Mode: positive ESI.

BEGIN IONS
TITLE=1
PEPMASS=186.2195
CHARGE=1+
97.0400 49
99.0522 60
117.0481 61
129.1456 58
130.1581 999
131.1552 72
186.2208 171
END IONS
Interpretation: Ion formula C12H28N+; adduct and structure open. Likely class: Organonitrogen compounds. Confidence 0.92. Observed at 7.5 min.
Peaks: m/z 130.1581 C8H20N+ (loss of C4H8) | m/z 186.2208 C12H28N+ precursor

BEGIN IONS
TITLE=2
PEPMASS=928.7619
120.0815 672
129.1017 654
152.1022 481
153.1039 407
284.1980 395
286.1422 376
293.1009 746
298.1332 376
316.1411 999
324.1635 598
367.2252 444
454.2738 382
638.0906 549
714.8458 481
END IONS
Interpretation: No confident match or formula. Observed at 7.2 min.

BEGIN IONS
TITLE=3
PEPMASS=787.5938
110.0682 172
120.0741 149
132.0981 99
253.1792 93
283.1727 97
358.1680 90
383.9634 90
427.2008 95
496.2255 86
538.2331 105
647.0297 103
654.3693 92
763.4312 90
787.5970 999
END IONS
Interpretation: No confident match or formula. Observed at 8.0 min.

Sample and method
Species: Homo sapiens
MS platform: micrOTOF-Q II
Project: Study on the metabolomics and lipidomics approach of cells infected by SARS-CoV-2 virus
